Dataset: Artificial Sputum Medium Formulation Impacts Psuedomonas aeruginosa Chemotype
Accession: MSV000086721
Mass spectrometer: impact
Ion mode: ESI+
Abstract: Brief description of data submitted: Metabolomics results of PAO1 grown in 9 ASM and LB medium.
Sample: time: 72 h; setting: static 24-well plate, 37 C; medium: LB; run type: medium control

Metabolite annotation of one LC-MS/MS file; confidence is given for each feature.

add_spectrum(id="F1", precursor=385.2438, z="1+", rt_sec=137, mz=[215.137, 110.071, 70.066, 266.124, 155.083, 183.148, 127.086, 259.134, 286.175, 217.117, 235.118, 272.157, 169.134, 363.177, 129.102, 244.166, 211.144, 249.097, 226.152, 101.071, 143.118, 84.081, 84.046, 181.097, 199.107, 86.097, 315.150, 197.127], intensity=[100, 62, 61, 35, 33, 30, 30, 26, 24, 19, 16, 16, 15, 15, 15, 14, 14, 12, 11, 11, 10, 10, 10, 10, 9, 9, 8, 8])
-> Likely formula C18H32N4O5 ([M+H]+, ion C18H33N4O5+). Likely class: Polypeptides.
Chance of each structure for C18H32N4O5 [M+H]+: CC(C)CC(N)C(=O)NCC(=O)N1CCCC1C(=O)NC(C(=O)O)C(C)C (in silico) 8%; CCC(C)C(N)C(=O)NCC(=O)N1CCCC1C(=O)NC(C(=O)O)C(C)C (in silico) 5%; other 87%

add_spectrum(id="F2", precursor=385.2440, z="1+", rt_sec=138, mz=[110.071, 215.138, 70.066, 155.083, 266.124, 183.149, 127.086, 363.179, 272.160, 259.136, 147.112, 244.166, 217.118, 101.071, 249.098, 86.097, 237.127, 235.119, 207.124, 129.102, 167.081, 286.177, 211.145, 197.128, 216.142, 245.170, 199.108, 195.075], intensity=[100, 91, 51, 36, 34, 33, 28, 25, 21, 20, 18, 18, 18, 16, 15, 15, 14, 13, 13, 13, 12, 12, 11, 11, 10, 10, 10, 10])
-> Likely formula C18H32N4O5 ([M+H]+, ion C18H33N4O5+).
Chance of each structure for C18H32N4O5 [M+H]+: CC(C)CC(N)C(=O)NCC(=O)N1CCCC1C(=O)NC(C(=O)O)C(C)C (in silico) 8%; CCC(C)C(N)C(=O)NCC(=O)N1CCCC1C(=O)NC(C(=O)O)C(C)C (in silico) 5%; other 87%

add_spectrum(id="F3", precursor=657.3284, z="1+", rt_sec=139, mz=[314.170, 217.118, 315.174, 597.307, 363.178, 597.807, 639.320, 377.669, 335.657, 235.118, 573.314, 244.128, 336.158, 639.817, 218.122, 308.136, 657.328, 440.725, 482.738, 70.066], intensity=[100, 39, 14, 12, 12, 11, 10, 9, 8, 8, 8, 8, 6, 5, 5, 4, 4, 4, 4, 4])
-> Formula C35H41FN8O4 ([M+H]+), rings plus double bonds: 19. No structure assigned.

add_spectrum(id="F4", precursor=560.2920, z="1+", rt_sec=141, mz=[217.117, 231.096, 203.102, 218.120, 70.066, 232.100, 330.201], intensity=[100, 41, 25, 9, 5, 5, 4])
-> Likely formula C24H41N5O10 ([M+H]+, ion C24H42N5O10+). Likely class: Polypeptides.
Chance of each structure for C24H41N5O10 [M+H]+: CCC(C)C(NC(=O)C(CCC(=O)O)NC(=O)C(N)C(C)O)C(=O)N1CCCC1C(=O)NC(C(=O)O)C(C)O (in silico) 12%; CC(C)CC(NC(=O)C(CCC(=O)O)NC(=O)C(N)C(C)O)C(=O)N1CCCC1C(=O)NC(C(=O)O)C(C)O (in silico) 7%; other 81%

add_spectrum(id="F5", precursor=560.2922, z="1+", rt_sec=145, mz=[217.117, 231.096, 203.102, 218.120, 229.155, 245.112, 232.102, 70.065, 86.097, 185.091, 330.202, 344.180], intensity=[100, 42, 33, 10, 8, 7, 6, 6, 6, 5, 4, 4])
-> Likely formula C24H41N5O10 ([M+H]+, ion C24H42N5O10+). Likely class: Polypeptides.
Chance of each structure for C24H41N5O10 [M+H]+: CCC(C)C(NC(=O)C(CCC(=O)O)NC(=O)C(N)C(C)O)C(=O)N1CCCC1C(=O)NC(C(=O)O)C(C)O (in silico) 12%; CC(C)CC(NC(=O)C(CCC(=O)O)NC(=O)C(N)C(C)O)C(=O)N1CCCC1C(=O)NC(C(=O)O)C(C)O (in silico) 7%; other 81%

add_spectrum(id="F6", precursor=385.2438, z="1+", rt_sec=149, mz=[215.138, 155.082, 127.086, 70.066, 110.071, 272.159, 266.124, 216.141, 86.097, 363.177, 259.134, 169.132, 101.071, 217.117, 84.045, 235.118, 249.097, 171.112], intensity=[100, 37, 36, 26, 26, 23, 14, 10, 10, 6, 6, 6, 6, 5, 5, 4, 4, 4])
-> Likely formula C18H32N4O5 ([M+H]+, ion C18H33N4O5+). Likely class: Polypeptides.
Chance of each structure for C18H32N4O5 [M+H]+: CC(C)CC(N)C(=O)NCC(=O)N1CCCC1C(=O)NC(C(=O)O)C(C)C (in silico) 8%; CCC(C)C(N)C(=O)NCC(=O)N1CCCC1C(=O)NC(C(=O)O)C(C)C (in silico) 5%; other 87%

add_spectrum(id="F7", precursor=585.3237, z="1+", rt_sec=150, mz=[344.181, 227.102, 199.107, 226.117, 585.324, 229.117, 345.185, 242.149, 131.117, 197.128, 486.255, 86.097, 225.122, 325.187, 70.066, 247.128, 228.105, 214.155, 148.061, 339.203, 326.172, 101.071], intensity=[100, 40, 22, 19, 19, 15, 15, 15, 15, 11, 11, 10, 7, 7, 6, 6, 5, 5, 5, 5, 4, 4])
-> Likely formula C26H44N6O9 ([M+H]+, ion C26H45N6O9+).

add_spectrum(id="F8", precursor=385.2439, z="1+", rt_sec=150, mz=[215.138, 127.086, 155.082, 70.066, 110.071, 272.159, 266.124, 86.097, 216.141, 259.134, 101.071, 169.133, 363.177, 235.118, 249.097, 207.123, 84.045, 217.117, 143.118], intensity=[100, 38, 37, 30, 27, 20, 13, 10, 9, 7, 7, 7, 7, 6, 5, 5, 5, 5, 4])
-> Likely formula C18H32N4O5 ([M+H]+, ion C18H33N4O5+). Likely class: Polypeptides.
Chance of each structure for C18H32N4O5 [M+H]+: CC(C)CC(N)C(=O)NCC(=O)N1CCCC1C(=O)NC(C(=O)O)C(C)C (in silico) 8%; CCC(C)C(N)C(=O)NCC(=O)N1CCCC1C(=O)NC(C(=O)O)C(C)C (in silico) 5%; other 87%

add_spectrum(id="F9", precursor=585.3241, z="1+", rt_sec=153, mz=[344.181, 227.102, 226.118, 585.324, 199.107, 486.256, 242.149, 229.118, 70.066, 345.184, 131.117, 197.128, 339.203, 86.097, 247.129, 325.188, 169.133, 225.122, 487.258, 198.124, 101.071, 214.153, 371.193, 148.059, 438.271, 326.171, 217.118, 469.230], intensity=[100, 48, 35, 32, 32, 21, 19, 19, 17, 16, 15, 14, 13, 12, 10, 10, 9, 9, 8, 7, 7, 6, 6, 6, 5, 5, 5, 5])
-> Likely formula C26H44N6O9 ([M+H]+, ion C26H45N6O9+).

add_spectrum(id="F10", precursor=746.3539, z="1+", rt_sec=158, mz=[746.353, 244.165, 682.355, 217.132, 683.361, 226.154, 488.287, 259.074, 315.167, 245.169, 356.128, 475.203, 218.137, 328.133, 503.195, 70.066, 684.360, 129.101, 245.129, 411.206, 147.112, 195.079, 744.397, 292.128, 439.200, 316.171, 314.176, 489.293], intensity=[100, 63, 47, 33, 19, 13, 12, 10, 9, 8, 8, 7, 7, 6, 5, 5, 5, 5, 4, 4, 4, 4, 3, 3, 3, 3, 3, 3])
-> Likely formula C35H51N7O9S ([M+H]+, ion C35H52N7O9S+). Likely class: Polypeptides.
Chance of each structure for C35H51N7O9S [M+H]+: CS(=O)CCC(NC(=O)C1CCC(=O)N1)C(=O)N1CCCC1C(=O)NC(Cc1ccccc1)C(=O)N1CCCC1C(=O)NC(CCCCN)C(=O)O (in silico) 20%; other 80%

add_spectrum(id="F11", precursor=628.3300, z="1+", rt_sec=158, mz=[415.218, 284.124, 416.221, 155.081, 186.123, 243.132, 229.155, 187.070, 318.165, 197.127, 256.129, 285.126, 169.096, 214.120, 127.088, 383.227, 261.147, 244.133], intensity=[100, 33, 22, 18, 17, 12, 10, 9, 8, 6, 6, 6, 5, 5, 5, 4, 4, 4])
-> Likely formula C27H45N7O10 ([M+H]+, ion C27H46N7O10+).
Chance of each structure for C27H45N7O10 [M+H]+: CCC(C)C(NC(=O)C(CCC(=O)O)NC(=O)CNC(=O)C1CCCN1C(=O)C(NC(=O)C(N)CC(N)=O)C(C)C)C(=O)O (in silico) 8%; CC(C)CC(NC(=O)C(CCC(=O)O)NC(=O)CNC(=O)C1CCCN1C(=O)C(NC(=O)C(N)CC(N)=O)C(C)C)C(=O)O (in silico) 3%; other 89%

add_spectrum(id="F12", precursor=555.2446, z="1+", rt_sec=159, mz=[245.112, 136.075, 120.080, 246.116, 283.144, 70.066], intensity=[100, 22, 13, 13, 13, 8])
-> Likely formula C28H34N4O8 ([M+H]+, ion C28H35N4O8+). Likely class: Polypeptides.
Chance of each structure for C28H34N4O8 [M+H]+: NC(Cc1ccccc1)C(=O)NC(Cc1ccc(O)cc1)C(=O)N1CCCC1C(=O)NC(CCC(=O)O)C(=O)O (in silico) 20%; NC(Cc1ccc(O)cc1)C(=O)NC(Cc1ccccc1)C(=O)N1CCCC1C(=O)NC(CCC(=O)O)C(=O)O (in silico) 3%; other 77%
